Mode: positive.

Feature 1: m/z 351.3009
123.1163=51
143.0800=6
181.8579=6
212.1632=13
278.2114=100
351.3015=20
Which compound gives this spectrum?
Fragment formulas: 278.2114 C17H28NO2+, 123.1163 C9H15+. Ion C21H39N2O2+, likely [M+H]+ of C21H38N2O2; structure open. tR 731 s.
Ranked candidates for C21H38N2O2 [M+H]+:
CCCCCCCCC1CC(=O)N(C2CC(C)(C)NC(C)(C)C2)C1=O, p=0.23
CCC1C(=O)N(C2CC(C)(C)NC(C)(C)C2)C(=O)C1C(C)(CC)CC, p=0.05
CCC(C)(C)CC1C(=O)N(C2CC(C)(C)NC(C)(C)C2)C(=O)C1(C)C, p=0.04
none of these, p=0.68

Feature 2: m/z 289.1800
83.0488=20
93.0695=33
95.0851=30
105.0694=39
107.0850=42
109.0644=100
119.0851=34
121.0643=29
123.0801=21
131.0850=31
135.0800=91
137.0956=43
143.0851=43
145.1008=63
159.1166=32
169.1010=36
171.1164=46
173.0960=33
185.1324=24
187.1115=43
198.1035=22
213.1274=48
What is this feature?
Assigned ions: 213.1274 C15H17O+, 145.1008 C11H13+, 135.0800 C9H11O+, 109.0644 C7H9O+. The ion is C18H25O3+. tR 732 s.

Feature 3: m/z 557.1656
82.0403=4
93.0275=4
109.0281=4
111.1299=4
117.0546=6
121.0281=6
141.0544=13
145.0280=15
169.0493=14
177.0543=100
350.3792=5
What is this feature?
Assigned ions: 177.0543 C10H9O3+, 169.0493 C8H9O4+, 145.0280 C9H5O2+, 141.0544 C7H9O3+. The ion is C28H29O12+. tR 745 s.

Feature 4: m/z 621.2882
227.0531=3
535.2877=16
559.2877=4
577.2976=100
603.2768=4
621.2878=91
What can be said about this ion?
Fragment formulas: 577.2976 C29H46NaO10+, 535.2877 C29H43O9+. Ion C30H46NaO12+, likely [M+Na]+ of C30H46O12; structure open. tR 747 s.

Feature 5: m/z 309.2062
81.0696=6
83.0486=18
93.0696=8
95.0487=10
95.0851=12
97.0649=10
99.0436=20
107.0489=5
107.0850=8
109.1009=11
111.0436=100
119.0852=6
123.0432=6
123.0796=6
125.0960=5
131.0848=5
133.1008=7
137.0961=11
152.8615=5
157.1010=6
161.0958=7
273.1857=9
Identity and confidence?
Peaks explained: 111.0436 C6H7O2+, 99.0436 C5H7O2+. The ion is C18H29O4+. tR 747 s.

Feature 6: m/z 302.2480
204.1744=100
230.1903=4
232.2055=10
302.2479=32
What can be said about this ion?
Assigned ions: 232.2055 C16H26N+, 204.1744 C14H22N+. The ion is C20H32NO+. tR 748 s.

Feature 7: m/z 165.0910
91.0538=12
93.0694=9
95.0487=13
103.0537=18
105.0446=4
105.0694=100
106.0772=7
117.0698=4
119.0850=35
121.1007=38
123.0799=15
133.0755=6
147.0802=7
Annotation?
Main product ions: 121.1007 C9H13+, 119.0850 C9H11+, 105.0694 C8H9+, 103.0537 C8H7+, 95.0487 C6H7O+, 91.0538 C7H7+. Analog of 6-Methylcoumarin (Cc1ccc2oc(=O)ccc2c1); mass difference +4.0313, +H4. Likely C10H12O2, observed as [M+H]+. Probably four more hydrogens; the site is not known. The formula is firmer than the structure. tR 755 s.

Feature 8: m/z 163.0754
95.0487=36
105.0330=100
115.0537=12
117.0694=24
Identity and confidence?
Assigned ions: 117.0694 C9H9+, 115.0537 C9H7+, 105.0330 C7H5O+, 95.0487 C6H7O+. Ion C10H11O2+, likely [M+H]+ of C10H10O2; structure open. tR 762 s.
Ranked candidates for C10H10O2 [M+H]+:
Benzoylacetone, CC(=O)CC(=O)c1ccccc1, p=0.37
Allyl benzoate, C=CCOC(=O)c1ccccc1, p=0.07
2-hydroxy-1-phenylbut-3-en-1-one, C=CC(O)C(=O)c1ccccc1, p=0.04
none of these, p=0.52

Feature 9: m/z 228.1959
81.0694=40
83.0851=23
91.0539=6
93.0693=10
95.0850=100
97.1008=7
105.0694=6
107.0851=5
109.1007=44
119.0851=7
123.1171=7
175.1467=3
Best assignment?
Main product ions: 109.1007 C8H13+, 95.0850 C7H11+. The ion is C13H26NO2+. tR 777 s.

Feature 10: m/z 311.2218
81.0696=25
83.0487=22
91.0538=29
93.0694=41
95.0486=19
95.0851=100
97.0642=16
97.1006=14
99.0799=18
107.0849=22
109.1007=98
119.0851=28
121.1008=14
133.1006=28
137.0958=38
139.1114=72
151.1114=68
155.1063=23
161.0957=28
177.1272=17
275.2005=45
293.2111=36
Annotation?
Fragments: 275.2005 C18H27O2+, 151.1114 C10H15O+, 139.1114 C9H15O+, 109.1007 C8H13+, 95.0851 C7H11+, 93.0694 C7H9+. The ion is C18H31O4+. tR 779 s.

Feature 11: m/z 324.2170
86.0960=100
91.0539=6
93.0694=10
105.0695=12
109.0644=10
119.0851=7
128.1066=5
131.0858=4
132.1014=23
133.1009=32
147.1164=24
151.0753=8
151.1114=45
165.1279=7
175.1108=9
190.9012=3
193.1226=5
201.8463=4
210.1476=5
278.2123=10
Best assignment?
Diagnostic: 86.0960 leucine/isoleucine immonium. C18H29NO4, [M+H]+: JA-L-Ile or an isomer (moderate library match). CCC=CCC1C(=O)CCC1CC(=O)NC(C(=O)O)C(C)CC. Class: Carboxylic acids and derivatives. tR 780 s.

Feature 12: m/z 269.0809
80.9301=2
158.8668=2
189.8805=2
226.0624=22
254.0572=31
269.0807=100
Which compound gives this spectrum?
Ion C16H13O4+, likely [M+H]+ of C16H12O4; structure open. tR 780 s.
Ranked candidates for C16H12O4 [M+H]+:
Tectochrysin, COc1cc(O)c2c(=O)cc(-c3ccccc3)oc2c1, p=0.27
Trigraecum, COc1cc2c(=O)cc(-c3ccccc3)oc2cc1O, p=0.04
none of these, p=0.69

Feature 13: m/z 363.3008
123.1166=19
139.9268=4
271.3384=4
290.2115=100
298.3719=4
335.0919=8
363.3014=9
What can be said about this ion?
Assigned ions: 290.2115 C18H28NO2+, 123.1166 C9H15+. The ion is C22H39N2O2+. tR 784 s.

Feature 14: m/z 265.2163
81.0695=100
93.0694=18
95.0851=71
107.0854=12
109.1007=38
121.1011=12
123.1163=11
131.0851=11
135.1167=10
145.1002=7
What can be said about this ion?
Assigned ions: 109.1007 C8H13+, 95.0851 C7H11+, 93.0694 C7H9+, 81.0695 C6H9+. The ion is C17H29O2+. tR 789 s.

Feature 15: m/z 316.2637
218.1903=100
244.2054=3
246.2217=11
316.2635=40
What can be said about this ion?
Fragments: 246.2217 C17H28N+, 218.1903 C15H24N+. The ion is C21H34NO+. tR 790 s.

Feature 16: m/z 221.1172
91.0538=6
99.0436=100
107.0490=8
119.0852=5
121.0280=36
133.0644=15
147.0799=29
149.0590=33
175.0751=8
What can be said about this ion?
Fragments: 149.0590 C9H9O2+, 147.0799 C10H11O+, 133.0644 C9H9O+, 121.0280 C7H5O2+, 107.0490 C7H7O+, 99.0436 C5H7O2+. The ion is C13H17O3+. tR 792 s.

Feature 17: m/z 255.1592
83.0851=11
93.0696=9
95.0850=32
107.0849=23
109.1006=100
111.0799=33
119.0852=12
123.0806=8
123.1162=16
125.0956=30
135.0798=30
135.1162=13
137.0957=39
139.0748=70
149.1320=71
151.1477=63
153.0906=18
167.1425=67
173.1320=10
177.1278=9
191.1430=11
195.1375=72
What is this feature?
Fragments: 195.1375 C12H19O2+, 149.1320 C11H17+, 109.1006 C8H13+. The ion is C14H23O4+. tR 810 s.

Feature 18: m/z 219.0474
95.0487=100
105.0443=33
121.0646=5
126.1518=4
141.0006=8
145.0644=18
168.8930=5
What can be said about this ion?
Peaks explained: 145.0644 C10H9O+, 141.0006 C6H5O2S+, 95.0487 C6H7O+. C12H10O2S, seen as [M+H]+; assigned to Diphenylsulfone, O=S(=O)(c1ccccc1)c1ccccc1. Class: Benzene and substituted derivatives. tR 812 s.
Ranked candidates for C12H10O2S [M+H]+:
Diphenylsulfone, O=S(=O)(c1ccccc1)c1ccccc1, p=0.96
none of these, p=0.04

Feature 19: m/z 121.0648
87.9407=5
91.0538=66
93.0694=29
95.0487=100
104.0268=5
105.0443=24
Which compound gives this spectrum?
Main product ions: 95.0487 C6H7O+, 93.0694 C7H9+, 91.0538 C7H7+. The ion is C8H9O+. tR 813 s.

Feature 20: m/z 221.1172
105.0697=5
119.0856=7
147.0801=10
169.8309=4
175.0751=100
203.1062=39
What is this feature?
Assigned ions: 203.1062 C13H15O2+, 175.0751 C11H11O2+, 147.0801 C10H11O+, 119.0856 C9H11+, 105.0697 C8H9+. Ion C13H17O3+, likely [M+H]+ of C13H16O3; structure open. tR 816 s.

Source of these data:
Organism: Sorghum bicolor
Acquired on: Orbitrap Fusion
Preparation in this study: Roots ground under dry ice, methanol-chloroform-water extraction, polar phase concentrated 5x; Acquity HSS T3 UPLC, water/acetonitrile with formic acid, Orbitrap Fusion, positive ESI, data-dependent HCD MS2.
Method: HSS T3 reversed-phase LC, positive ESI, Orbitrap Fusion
Strain: accession PI56
Material: root
Dataset: Sorghum Root Metabolomics
